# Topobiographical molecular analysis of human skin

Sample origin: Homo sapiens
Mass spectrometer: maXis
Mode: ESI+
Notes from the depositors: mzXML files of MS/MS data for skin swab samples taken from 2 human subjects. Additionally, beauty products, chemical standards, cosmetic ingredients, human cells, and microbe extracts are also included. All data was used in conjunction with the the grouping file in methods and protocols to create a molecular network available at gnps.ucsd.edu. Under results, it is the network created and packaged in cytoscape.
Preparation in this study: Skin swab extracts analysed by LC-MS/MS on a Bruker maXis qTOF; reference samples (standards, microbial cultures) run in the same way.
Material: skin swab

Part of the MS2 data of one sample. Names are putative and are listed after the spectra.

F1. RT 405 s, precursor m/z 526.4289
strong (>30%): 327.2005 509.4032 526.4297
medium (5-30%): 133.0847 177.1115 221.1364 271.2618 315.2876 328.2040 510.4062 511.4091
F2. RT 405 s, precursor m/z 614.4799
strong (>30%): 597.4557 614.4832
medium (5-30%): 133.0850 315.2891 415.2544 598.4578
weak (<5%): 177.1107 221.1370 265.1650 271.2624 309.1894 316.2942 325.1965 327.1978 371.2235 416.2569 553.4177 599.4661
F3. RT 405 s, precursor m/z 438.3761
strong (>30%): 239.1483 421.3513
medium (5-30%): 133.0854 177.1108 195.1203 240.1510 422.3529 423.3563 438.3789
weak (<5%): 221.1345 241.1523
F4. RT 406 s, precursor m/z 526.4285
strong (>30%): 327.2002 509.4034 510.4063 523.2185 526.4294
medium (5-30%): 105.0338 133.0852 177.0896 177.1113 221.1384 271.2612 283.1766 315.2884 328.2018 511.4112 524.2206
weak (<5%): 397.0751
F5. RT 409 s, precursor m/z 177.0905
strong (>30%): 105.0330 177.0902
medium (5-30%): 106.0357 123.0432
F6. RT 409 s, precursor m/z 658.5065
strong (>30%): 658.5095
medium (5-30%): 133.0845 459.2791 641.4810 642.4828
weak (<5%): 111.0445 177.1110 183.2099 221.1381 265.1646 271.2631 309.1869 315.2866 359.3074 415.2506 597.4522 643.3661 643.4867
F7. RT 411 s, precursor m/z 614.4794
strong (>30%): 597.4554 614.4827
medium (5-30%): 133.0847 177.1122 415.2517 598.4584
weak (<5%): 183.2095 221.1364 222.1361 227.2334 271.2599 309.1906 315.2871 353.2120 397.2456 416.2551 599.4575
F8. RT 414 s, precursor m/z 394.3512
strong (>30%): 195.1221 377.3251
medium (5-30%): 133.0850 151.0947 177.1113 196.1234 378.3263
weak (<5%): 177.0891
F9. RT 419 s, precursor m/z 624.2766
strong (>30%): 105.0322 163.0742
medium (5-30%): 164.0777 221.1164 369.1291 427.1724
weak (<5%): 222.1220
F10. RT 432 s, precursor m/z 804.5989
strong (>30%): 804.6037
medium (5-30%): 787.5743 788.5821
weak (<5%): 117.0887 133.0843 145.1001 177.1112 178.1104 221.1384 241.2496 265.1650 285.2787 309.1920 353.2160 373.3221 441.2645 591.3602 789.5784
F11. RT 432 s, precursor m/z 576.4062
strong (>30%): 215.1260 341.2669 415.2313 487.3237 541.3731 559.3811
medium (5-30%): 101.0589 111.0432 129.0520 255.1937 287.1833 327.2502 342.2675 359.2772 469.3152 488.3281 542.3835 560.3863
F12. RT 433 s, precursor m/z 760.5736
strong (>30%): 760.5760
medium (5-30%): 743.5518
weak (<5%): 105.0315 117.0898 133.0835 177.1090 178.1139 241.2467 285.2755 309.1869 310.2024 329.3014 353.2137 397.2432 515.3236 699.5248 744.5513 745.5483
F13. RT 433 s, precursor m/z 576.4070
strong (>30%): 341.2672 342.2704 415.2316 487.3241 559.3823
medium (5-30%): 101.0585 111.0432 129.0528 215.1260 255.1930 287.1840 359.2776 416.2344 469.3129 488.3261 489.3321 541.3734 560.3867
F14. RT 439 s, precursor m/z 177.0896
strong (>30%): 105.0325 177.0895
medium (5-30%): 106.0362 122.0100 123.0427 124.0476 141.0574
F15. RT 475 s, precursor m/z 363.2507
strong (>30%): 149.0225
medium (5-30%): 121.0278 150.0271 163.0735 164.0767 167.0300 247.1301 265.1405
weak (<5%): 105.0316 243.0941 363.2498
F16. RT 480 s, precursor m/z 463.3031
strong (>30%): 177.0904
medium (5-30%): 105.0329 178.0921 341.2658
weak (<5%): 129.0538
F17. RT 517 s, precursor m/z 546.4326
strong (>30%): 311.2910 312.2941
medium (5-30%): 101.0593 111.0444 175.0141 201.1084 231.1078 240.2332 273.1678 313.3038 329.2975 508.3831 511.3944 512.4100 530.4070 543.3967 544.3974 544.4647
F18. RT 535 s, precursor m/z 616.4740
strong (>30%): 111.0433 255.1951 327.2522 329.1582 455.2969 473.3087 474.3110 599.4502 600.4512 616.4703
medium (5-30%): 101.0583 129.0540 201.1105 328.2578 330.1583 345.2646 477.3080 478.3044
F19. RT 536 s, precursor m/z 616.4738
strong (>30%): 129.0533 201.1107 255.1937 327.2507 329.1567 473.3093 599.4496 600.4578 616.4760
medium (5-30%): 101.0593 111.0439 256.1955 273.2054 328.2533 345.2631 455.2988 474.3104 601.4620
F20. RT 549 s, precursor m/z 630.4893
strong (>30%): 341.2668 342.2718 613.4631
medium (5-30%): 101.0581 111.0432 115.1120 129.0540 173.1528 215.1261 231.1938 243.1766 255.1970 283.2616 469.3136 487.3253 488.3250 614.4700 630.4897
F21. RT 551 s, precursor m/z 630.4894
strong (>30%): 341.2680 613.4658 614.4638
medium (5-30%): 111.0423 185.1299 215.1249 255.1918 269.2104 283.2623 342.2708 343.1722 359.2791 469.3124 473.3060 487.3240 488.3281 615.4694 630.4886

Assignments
F1 (526.4289): C27H60NO8+; most likely C27H56O8 as [M+NH4]+. No structure assigned. Likely class: Organooxygen compounds. Estimated probability 0.97.
Candidates for C27H56O8 [M+NH4]+, with the chance of each: 0.16 CC(C)CCCCCCCCCCOCCOCCOCCOCCOCCOCCOCCO; 0.13 CCCCCCCCCCCCCOCCOCCOCCOCCOCCOCCOCCO; 0.71 other
Annotated peaks: 526.4297 = precursor; 509.4032 = C27H57O8+ loss of NH3; 327.2005 = C14H31O8+; 271.2618 = C17H35O2+
F2 (614.4799): C31H68NO10+; most likely C31H64O10 as [M+NH4]+. No structure assigned. Likely class: Organooxygen compounds. Estimated probability 0.96.
Candidates for C31H64O10 [M+NH4]+, with the chance of each: 0.30 CCCCCCCCCCCCCOCCOCCOCCOCCOCCOCCOCCOCCOCCO; 0.07 CC(C)CCCCCCCCCCOCCOCCOCCOCCOCCOCCOCCOCCOCCO; 0.05 CCCCCCCCCCC(C)COCCOCCOCCOCCOCCOCCOCCOCCOCCO; 0.58 other
Annotated peaks: 614.4832 = precursor; 597.4557 = C31H65O10+ loss of NH3; 415.2544 = C18H39O10+; 371.2235 = C16H35O9+; 327.1978 = C14H31O8+; 315.2891 = C19H39O3+; 309.1894 = C14H29O7+; 271.2624 = C17H35O2+; 265.1650 = C12H25O6+; 221.1370 = C10H21O5+; 177.1107 = C8H17O4+; 133.0850 = C6H13O3+
F3 (438.3761): C23H52NO6+; most likely C23H48O6 as [M+NH4]+. No structure assigned. Likely class: Organooxygen compounds. Estimated probability 0.94.
Candidates for C23H48O6 [M+NH4]+, with the chance of each: 0.37 2-[2-[2-[2-(2-tridecoxyethoxy)ethoxy]ethoxy]ethoxy]ethanol, CCCCCCCCCCCCCOCCOCCOCCOCCOCCO; 0.03 CCCCCCCCCCC(C)COCCOCCOCCOCCOCCO (in silico); 0.60 other
Annotated peaks: 438.3789 = precursor; 421.3513 = C23H49O6+ loss of NH3; 239.1483 = C10H23O6+; 221.1345 = C10H21O5+; 195.1203 = C8H19O5+
F4 (526.4285): C27H60NO8+; most likely C27H56O8 as [M+NH4]+. No structure assigned. Likely class: Organooxygen compounds. Estimated probability 0.92.
Candidates for C27H56O8 [M+NH4]+, with the chance of each: 0.15 CC(C)CCCCCCCCCCOCCOCCOCCOCCOCCOCCOCCO; 0.13 CCCCCCCCCCCCCOCCOCCOCCOCCOCCOCCOCCO; 0.72 other
Annotated peaks: 526.4294 = precursor; 509.4034 = C27H57O8+ loss of NH3; 327.2002 = C14H31O8+; 271.2612 = C17H35O2+; 177.0896 = C11H13O2+; 105.0338 = C7H5O+
F5 (177.0905): The ion is C11H13O2+. Estimated probability 0.99.
Annotated peaks: 177.0902 = precursor; 123.0432 = C7H7O2+ loss of C4H6; 105.0330 = C7H5O+ loss of C4H8O
F6 (658.5065): C33H72NO11+; most likely C33H68O11 as [M+NH4]+. No structure assigned. Likely class: Organooxygen compounds. Estimated probability 0.93.
Candidates for C33H68O11 [M+NH4]+, with the chance of each: 0.41 C13-Alcohol-10-ethoxylate, CCCCCCCCCCCCCOCCOCCOCCOCCOCCOCCOCCOCCOCCOCCO; 0.11 CC(C)CCCCCCCCCCOCCOCCOCCOCCOCCOCCOCCOCCOCCOCCO; 0.48 other
Annotated peaks: 658.5095 = precursor; 641.4810 = C33H69O11+ loss of NH3; 597.4522 = C31H65O10+ loss of C2H7NO; 459.2791 = C20H43O11+; 415.2506 = C18H39O10+; 315.2866 = C19H39O3+; 309.1869 = C14H29O7+; 271.2631 = C17H35O2+; 265.1646 = C12H25O6+; 221.1381 = C10H21O5+; 183.2099 = C13H27+; 177.1110 = C8H17O4+; 133.0845 = C6H13O3+; 111.0445 = C6H7O2+
F7 (614.4794): C31H68NO10+; most likely C31H64O10 as [M+NH4]+. No structure assigned. Likely class: Organooxygen compounds.
Candidates for C31H64O10 [M+NH4]+, with the chance of each: 0.30 CCCCCCCCCCCCCOCCOCCOCCOCCOCCOCCOCCOCCOCCO; 0.07 CC(C)CCCCCCCCCCOCCOCCOCCOCCOCCOCCOCCOCCOCCO; 0.05 CCCCCCCCCCC(C)COCCOCCOCCOCCOCCOCCOCCOCCOCCO; 0.58 other
Annotated peaks: 614.4827 = precursor; 597.4554 = C31H65O10+ loss of NH3; 415.2517 = C18H39O10+; 315.2871 = C19H39O3+; 309.1906 = C14H29O7+; 271.2599 = C17H35O2+; 227.2334 = C15H31O+; 221.1364 = C10H21O5+; 183.2095 = C13H27+; 177.1122 = C8H17O4+; 133.0847 = C6H13O3+
F8 (394.3512): C21H48NO5+; most likely C21H44O5 as [M+NH4]+. No structure assigned. Likely class: Organooxygen compounds.
Candidates for C21H44O5 [M+NH4]+, with the chance of each: 0.25 2-[2-[2-(2-tridecoxyethoxy)ethoxy]ethoxy]ethanol, CCCCCCCCCCCCCOCCOCCOCCOCCO; 0.03 2-[2-[2-[2-(11-methyldodecoxy)ethoxy]ethoxy]ethoxy]ethanol, CC(C)CCCCCCCCCCOCCOCCOCCOCCO; 0.72 other
Annotated peaks: 377.3251 = C21H45O5+ loss of NH3; 195.1221 = C8H19O5+; 151.0947 = C6H15O4+
F9 (624.2766): C34H42NO10+; most likely C34H38O10 as [M+NH4]+. No structure assigned. Likely class: Benzene and substituted derivatives. Estimated probability 0.96.
Annotated peaks: 427.1724 = C24H27O7+; 369.1291 = C21H21O6+; 221.1164 = C13H17O3+; 163.0742 = C10H11O2+; 105.0322 = C7H5O+
F10 (804.5989): C40H86NO14+; most likely C40H82O14 as [M+NH4]+. No structure assigned. Likely class: Organooxygen compounds.
Candidates for C40H82O14 [M+NH4]+, with the chance of each: 0.41 CCCCCCCCCCCCCCOCCOCCOCCOCCOCCOCCOCCOCCOCCOCCOCCOCCOCCO; 0.59 other
Annotated peaks: 804.6037 = precursor; 787.5743 = C40H83O14+ loss of NH3; 591.3602 = C26H55O14+; 353.2160 = C16H33O8+; 285.2787 = C18H37O2+; 265.1650 = C12H25O6+; 241.2496 = C16H33O+; 221.1384 = C10H21O5+; 177.1112 = C8H17O4+; 145.1001 = C11H13+; 133.0843 = C6H13O3+; 117.0887 = C6H13O2+
F11 (576.4062): C30H58NO9+; most likely C30H54O9 as [M+NH4]+. No structure assigned. Likely class: Fatty Acyls.
Annotated peaks: 559.3811 = C30H55O9+ loss of NH3; 541.3731 = C30H53O8+ loss of H2O + NH3; 487.3237 = C26H47O8+ loss of C4H11NO; 359.2772 = C20H39O5+; 341.2669 = C20H37O4+; 327.2502 = C19H35O4+; 287.1833 = C15H27O5+; 255.1937 = C15H27O3+; 215.1260 = C11H19O4+; 129.0520 = C6H9O3+; 111.0432 = C6H7O2+; 101.0589 = C5H9O2+
F12 (760.5736): The ion is C38H82NO13+. Likely class: Organooxygen compounds.
Annotated peaks: 760.5760 = precursor; 744.5513 = C37H78NO13+ loss of CH4; 743.5518 = C38H79O13+ loss of NH3; 699.5248 = C36H75O12+ loss of C2H7NO; 397.2432 = C18H37O9+; 353.2137 = C16H33O8+; 329.3014 = C20H41O3+; 310.2024 = C17H28NO4+; 309.1869 = C14H29O7+; 285.2755 = C18H37O2+; 133.0835 = C6H13O3+; 117.0898 = C6H13O2+; 105.0315 = C7H5O+
F13 (576.4070): C30H58NO9+; most likely C30H54O9 as [M+NH4]+. No structure assigned. Likely class: Fatty Acyls. Estimated probability 0.94.
Annotated peaks: 559.3823 = C30H55O9+ loss of NH3; 541.3734 = C30H53O8+ loss of H2O + NH3; 487.3241 = C26H47O8+ loss of C4H11NO; 359.2776 = C20H39O5+; 341.2672 = C20H37O4+; 287.1840 = C15H27O5+; 255.1930 = C15H27O3+; 215.1260 = C11H19O4+; 129.0528 = C6H9O3+; 111.0432 = C6H7O2+; 101.0585 = C5H9O2+
F14 (177.0896): The ion is C11H13O2+.
Annotated peaks: 177.0895 = precursor; 123.0427 = C7H7O2+ loss of C4H6; 105.0325 = C7H5O+ loss of C4H8O
F15 (363.2507): C22H35O4+; most likely C22H34O4 as [M+H]+. No structure assigned. Likely class: Benzene and substituted derivatives.
Candidates for C22H34O4 [M+H]+, with the chance of each: 0.34 Diheptyl phthalate, CCCCCCCOC(=O)c1ccccc1C(=O)OCCCCCCC; 0.08 bis(5-methylhexan-3-yl) benzene-1,2-dicarboxylate, CCC(CC(C)C)OC(=O)c1ccccc1C(=O)OC(CC)CC(C)C; 0.04 diheptan-2-yl benzene-1,2-dicarboxylate, CCCCCC(C)OC(=O)c1ccccc1C(=O)OC(C)CCCCC; 0.04 diheptan-4-yl benzene-1,2-dicarboxylate, CCCC(CCC)OC(=O)c1ccccc1C(=O)OC(CCC)CCC; 0.04 bis(5-methylhexan-2-yl) benzene-1,2-dicarboxylate, CC(C)CCC(C)OC(=O)c1ccccc1C(=O)OC(C)CCC(C)C; 0.46 other
Annotated peaks: 363.2498 = precursor; 265.1405 = C15H21O4+ loss of C7H14; 247.1301 = C15H19O3+; 163.0735 = C10H11O2+; 149.0225 = C8H5O3+; 121.0278 = C7H5O2+; 105.0316 = C7H5O+
F16 (463.3031): C27H43O6+; most likely C27H42O6 as [M+H]+. No structure assigned.
Annotated peaks: 341.2658 = C20H37O4+; 177.0904 = C11H13O2+; 129.0538 = C6H9O3+; 105.0329 = C7H5O+
F17 (546.4326): C30H60NO7+; most likely C30H56O7 as [M+NH4]+. No structure assigned. Estimated probability 0.93.
Annotated peaks: 530.4070 = C29H56NO7+ loss of CH4; 511.3944 = C30H55O6+ loss of H2O + NH3; 311.2910 = C20H39O2+; 273.1678 = C14H25O5+; 240.2332 = C15H30NO+; 111.0444 = C6H7O2+; 101.0593 = C5H9O2+
F18 (616.4740): C34H66NO8+; most likely C34H62O8 as [M+NH4]+. No structure assigned. Likely class: Fatty Acyls.
Annotated peaks: 616.4703 = precursor; 599.4502 = C34H63O8+ loss of NH3; 473.3087 = C25H45O8+; 345.2646 = C19H37O5+; 329.1582 = C16H25O7+; 327.2522 = C19H35O4+; 255.1951 = C15H27O3+; 201.1105 = C10H17O4+; 129.0540 = C6H9O3+; 111.0433 = C6H7O2+; 101.0583 = C5H9O2+
F19 (616.4738): C34H66NO8+; most likely C34H62O8 as [M+NH4]+. No structure assigned. Likely class: Fatty Acyls.
Annotated peaks: 616.4760 = precursor; 599.4496 = C34H63O8+ loss of NH3; 473.3093 = C25H45O8+; 345.2631 = C19H37O5+; 329.1567 = C16H25O7+; 327.2507 = C19H35O4+; 273.2054 = C15H29O4+; 255.1937 = C15H27O3+; 201.1107 = C10H17O4+; 129.0533 = C6H9O3+; 111.0439 = C6H7O2+; 101.0593 = C5H9O2+
F20 (630.4893): C35H68NO8+; most likely C35H64O8 as [M+NH4]+. No structure assigned.
Annotated peaks: 630.4897 = precursor; 613.4631 = C35H65O8+ loss of NH3; 487.3253 = C26H47O8+; 341.2668 = C20H37O4+; 283.2616 = C18H35O2+; 231.1938 = C13H27O3+; 215.1261 = C11H19O4+; 173.1528 = C10H21O2+; 129.0540 = C6H9O3+; 115.1120 = C7H15O+; 111.0432 = C6H7O2+; 101.0581 = C5H9O2+
F21 (630.4894): The ion is C35H68NO8+.
Annotated peaks: 630.4886 = precursor; 614.4638 = C34H64NO8+ loss of CH4; 613.4658 = C35H65O8+ loss of NH3; 487.3240 = C26H47O8+; 473.3060 = C25H45O8+; 359.2791 = C20H39O5+; 343.1722 = C17H27O7+; 341.2680 = C20H37O4+; 283.2623 = C18H35O2+; 269.2104 = C16H29O3+; 255.1918 = C15H27O3+; 215.1249 = C11H19O4+; 185.1299 = C14H17+; 111.0423 = C6H7O2+
